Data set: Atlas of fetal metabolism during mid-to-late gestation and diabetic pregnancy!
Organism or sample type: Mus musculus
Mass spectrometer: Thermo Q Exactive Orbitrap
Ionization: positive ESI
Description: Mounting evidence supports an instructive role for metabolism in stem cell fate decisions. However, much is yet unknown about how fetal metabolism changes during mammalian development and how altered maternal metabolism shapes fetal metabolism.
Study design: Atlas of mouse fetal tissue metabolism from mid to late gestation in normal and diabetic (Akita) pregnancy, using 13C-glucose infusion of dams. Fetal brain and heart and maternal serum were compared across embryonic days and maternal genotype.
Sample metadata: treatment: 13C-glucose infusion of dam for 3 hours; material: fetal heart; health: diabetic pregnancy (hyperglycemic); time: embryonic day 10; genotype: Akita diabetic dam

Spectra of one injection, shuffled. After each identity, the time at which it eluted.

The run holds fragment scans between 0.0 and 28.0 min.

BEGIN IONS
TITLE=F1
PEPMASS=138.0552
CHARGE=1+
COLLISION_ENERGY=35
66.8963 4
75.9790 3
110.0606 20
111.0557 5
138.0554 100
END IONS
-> Composition C7H8NO2+; not identified further. tR 163 s.
Annotated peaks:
  m/z 110.0606 C6H8NO+
  m/z 138.0554 C7H8NO2+ precursor

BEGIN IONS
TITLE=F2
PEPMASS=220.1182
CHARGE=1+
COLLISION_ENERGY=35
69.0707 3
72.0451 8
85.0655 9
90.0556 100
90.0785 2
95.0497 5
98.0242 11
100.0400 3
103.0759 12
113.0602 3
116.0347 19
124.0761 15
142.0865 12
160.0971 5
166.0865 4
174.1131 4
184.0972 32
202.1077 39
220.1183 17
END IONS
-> [M+H]+ of pantothenic acid (C9H17NO5); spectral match. CC(C)(CO)C(O)C(=O)NCCC(=O)O. tR 189 s.
Annotated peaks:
  m/z 69.0707 C5H9+
  m/z 72.0451 C3H6NO+
  m/z 85.0655 C5H9O+
  m/z 90.0556 C3H8NO2+
  m/z 95.0497 C6H7O+
  m/z 98.0242 C4H4NO2+
  m/z 100.0400 C4H6NO2+
  m/z 103.0759 C5H11O2+
  m/z 113.0602 C6H9O2+
  m/z 116.0347 C4H6NO3+
  m/z 124.0761 C7H10NO+
  m/z 142.0865 C7H12NO2+
  m/z 160.0971 C7H14NO3+
  m/z 166.0865 C9H12NO2+
  m/z 174.1131 C8H16NO3+
  m/z 184.0972 C9H14NO3+
  m/z 202.1077 C9H16NO4+
  m/z 220.1183 C9H18NO5+ precursor

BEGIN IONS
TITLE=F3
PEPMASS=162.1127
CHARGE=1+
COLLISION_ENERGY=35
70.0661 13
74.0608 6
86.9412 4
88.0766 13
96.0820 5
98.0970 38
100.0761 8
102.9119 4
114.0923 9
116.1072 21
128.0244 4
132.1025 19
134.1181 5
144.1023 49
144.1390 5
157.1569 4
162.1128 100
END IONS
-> Composition C7H16NO3+; not identified further. tR 160 s.
Annotated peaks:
  m/z 70.0661 C4H8N+
  m/z 74.0608 C3H8NO+
  m/z 88.0766 C4H10NO+
  m/z 96.0820 C6H10N+
  m/z 98.0970 C6H12N+
  m/z 100.0761 C5H10NO+
  m/z 114.0923 C6H12NO+
  m/z 116.1072 C6H14NO+
  m/z 132.1025 C6H14NO2+
  m/z 134.1181 C6H16NO2+
  m/z 144.1023 C7H14NO2+
  m/z 162.1128 C7H16NO3+ precursor

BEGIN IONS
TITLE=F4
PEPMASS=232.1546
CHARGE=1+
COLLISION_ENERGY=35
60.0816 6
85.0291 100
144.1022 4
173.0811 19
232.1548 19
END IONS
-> C11H22NO4, seen as [M]+: CAR 4:0. tR 170 s.
Annotated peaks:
  m/z 60.0816 C3H10N+
  m/z 85.0291 C4H5O2+
  m/z 144.1022 C7H14NO2+
  m/z 173.0811 C8H13O4+
  m/z 232.1548 C11H22NO4+ precursor

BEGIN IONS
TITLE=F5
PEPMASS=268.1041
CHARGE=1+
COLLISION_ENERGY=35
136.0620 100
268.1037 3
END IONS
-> Composition C10H14N5O4+; not identified further. tR 183 s.
Annotated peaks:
  m/z 136.0620 C5H6N5+
  m/z 268.1037 C10H14N5O4+ precursor
Ranked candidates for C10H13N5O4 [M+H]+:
  Adenosine, Nc1ncnc2c1ncn2C1OC(CO)C(O)C1O 27%
  2-(hydroxymethyl)-5-(2-imino-1H-purin-9-yl)oxolane-3,4-diol, N=c1nc2c(c[nH]1)ncn2C1OC(CO)C(O)C1O 6%
  2-(6-aminopurin-9-yl)oxane-3,4,5-triol, Nc1ncnc2c1ncn2C1OCC(O)C(O)C1O 3%
  not listed 64%

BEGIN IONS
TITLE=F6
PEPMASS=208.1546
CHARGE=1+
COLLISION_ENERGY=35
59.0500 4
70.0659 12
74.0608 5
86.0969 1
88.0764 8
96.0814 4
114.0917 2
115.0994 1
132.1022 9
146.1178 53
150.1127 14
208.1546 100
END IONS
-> Composition C9H22NO4+; not identified further. tR 145 s.
Annotated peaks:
  m/z 59.0500 C3H7O+
  m/z 70.0659 C4H8N+
  m/z 74.0608 C3H8NO+
  m/z 88.0764 C4H10NO+
  m/z 96.0814 C6H10N+
  m/z 114.0917 C6H12NO+
  m/z 132.1022 C6H14NO2+
  m/z 146.1178 C7H16NO2+
  m/z 150.1127 C6H16NO3+
  m/z 208.1546 C9H22NO4+ precursor

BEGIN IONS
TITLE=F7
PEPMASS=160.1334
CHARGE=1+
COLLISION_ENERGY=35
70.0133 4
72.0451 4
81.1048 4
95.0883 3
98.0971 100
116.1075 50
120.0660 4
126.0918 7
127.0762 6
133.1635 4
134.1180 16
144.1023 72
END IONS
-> Composition C8H18NO2+; not identified further. tR 139 s.
Annotated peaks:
  m/z 98.0971 C6H12N+
  m/z 116.1075 C6H14NO+
  m/z 126.0918 C7H12NO+
  m/z 134.1180 C6H16NO2+
  m/z 144.1023 C7H14NO2+

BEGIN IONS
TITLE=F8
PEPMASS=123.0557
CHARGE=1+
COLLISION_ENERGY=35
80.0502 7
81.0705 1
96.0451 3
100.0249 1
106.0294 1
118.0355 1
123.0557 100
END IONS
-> C6H6N2O, seen as [M+H]+; assigned to Nicotinamide, NC(=O)c1cccnc1. tR 148 s.
Annotated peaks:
  m/z 80.0502 C5H6N+
  m/z 96.0451 C5H6NO+
  m/z 106.0294 C6H4NO+
  m/z 123.0557 C6H7N2O+ precursor
Ranked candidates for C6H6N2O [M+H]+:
  Nicotinamide, NC(=O)c1cccnc1 90%
  Isonicotinamide, NC(=O)c1ccncc1 4%
  not listed 6%

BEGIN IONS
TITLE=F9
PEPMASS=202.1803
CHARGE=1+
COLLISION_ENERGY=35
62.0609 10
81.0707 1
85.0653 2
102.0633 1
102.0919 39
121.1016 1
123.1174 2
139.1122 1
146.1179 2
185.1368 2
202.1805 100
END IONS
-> [M+H]+ of 4-Hydroxy-1-(2-hydroxyethyl)-2,2,6,6-tetramethylpiperidine (C11H23NO2); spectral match. CC1(C)CC(O)CC(C)(C)N1CCO. tR 142 s.
Annotated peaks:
  m/z 62.0609 C2H8NO+
  m/z 81.0707 C6H9+
  m/z 85.0653 C5H9O+
  m/z 102.0919 C5H12NO+
  m/z 123.1174 C9H15+
  m/z 146.1179 C7H16NO2+
  m/z 202.1805 C11H24NO2+ precursor

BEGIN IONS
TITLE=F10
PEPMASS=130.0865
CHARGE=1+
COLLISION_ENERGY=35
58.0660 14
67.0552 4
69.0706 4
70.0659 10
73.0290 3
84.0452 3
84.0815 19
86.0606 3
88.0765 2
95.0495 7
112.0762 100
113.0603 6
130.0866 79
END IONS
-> Composition C6H12NO2+; not identified further. tR 148 s.
Annotated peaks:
  m/z 58.0660 C3H8N+
  m/z 69.0706 C5H9+
  m/z 70.0659 C4H8N+
  m/z 84.0815 C5H10N+
  m/z 95.0495 C6H7O+
  m/z 112.0762 C6H10NO+
  m/z 113.0603 C6H9O2+
  m/z 130.0866 C6H12NO2+ precursor

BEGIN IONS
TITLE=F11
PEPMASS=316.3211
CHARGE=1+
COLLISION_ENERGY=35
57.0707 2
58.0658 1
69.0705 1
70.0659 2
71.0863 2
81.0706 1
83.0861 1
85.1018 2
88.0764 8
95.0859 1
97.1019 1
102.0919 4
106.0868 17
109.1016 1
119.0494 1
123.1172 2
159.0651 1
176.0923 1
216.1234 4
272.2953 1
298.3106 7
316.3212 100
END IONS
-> Composition C19H42NO2+; not identified further. tR 127 s.
Annotated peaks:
  m/z 57.0707 C4H9+
  m/z 69.0705 C5H9+
  m/z 71.0863 C5H11+
  m/z 81.0706 C6H9+
  m/z 85.1018 C6H13+
  m/z 95.0859 C7H11+
  m/z 97.1019 C7H13+
  m/z 123.1172 C9H15+
  m/z 298.3106 C19H40NO+
  m/z 316.3212 C19H42NO2+ precursor

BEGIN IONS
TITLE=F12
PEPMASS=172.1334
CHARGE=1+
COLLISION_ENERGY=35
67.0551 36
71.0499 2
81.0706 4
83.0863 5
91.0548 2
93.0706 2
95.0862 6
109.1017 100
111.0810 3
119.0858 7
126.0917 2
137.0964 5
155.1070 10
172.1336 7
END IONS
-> Ion C9H18NO2+, likely [M+NH4]+ of C9H14O2; structure open. tR 145 s.
Annotated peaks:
  m/z 67.0551 C5H7+
  m/z 83.0863 C6H11+
  m/z 95.0862 C7H11+
  m/z 109.1017 C8H13+
  m/z 119.0858 C9H11+
  m/z 137.0964 C9H13O+
  m/z 155.1070 C9H15O2+
  m/z 172.1336 C9H18NO2+ precursor

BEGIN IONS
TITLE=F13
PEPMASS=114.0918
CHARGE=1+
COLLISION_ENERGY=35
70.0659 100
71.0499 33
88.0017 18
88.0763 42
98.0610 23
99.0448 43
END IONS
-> Composition C6H12NO+; not identified further. tR 176 s.
Annotated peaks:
  m/z 70.0659 C4H8N+
  m/z 71.0499 C4H7O+
  m/z 88.0763 C4H10NO+
  m/z 98.0610 C5H8NO+

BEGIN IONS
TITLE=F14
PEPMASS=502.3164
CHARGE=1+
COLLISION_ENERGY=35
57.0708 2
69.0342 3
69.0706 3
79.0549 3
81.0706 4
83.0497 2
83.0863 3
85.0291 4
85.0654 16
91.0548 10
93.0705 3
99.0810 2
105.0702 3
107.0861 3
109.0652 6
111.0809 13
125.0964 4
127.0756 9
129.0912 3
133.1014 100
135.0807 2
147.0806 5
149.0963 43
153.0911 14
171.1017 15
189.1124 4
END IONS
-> [M+NH4]+ of C29H40O6; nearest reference CCCc1ccc(C2OC(C(O)CO)C3OC(c4ccc(CCC)cc4)OC(CCC)C3O2)cc1, or a close isomer. tR 130 s.
Annotated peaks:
  m/z 79.0549 C6H7+
  m/z 85.0654 C5H9O+
  m/z 91.0548 C7H7+
  m/z 105.0702 C8H9+
  m/z 109.0652 C7H9O+
  m/z 133.1014 C10H13+
  m/z 147.0806 C10H11O+
  m/z 149.0963 C10H13O+
  m/z 153.0911 C9H13O2+
  m/z 171.1017 C9H15O3+
  m/z 189.1124 C9H17O4+

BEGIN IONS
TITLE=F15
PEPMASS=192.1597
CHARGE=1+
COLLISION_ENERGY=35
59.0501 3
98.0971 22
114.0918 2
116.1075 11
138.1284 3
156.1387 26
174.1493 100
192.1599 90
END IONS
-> C9H21NO3, seen as [M+H]+. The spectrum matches Triisopropanolamine, OC(C)CN(CC(C)O)CC(C)O (MSI level 2). tR 142 s.
Annotated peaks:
  m/z 59.0501 C3H7O+
  m/z 98.0971 C6H12N+
  m/z 114.0918 C6H12NO+
  m/z 116.1075 C6H14NO+
  m/z 138.1284 C9H16N+
  m/z 156.1387 C9H18NO+
  m/z 174.1493 C9H20NO2+
  m/z 192.1599 C9H22NO3+ precursor

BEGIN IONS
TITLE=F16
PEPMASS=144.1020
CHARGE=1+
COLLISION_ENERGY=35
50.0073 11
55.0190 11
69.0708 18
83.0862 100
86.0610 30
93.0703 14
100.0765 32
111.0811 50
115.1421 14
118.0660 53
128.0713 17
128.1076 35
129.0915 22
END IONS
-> Composition C7H14NO2+; not identified further. tR 139 s.
Annotated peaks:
  m/z 55.0190 C3H3O+
  m/z 69.0708 C5H9+
  m/z 83.0862 C6H11+
  m/z 86.0610 C4H8NO+
  m/z 100.0765 C5H10NO+
  m/z 128.0713 C6H10NO2+
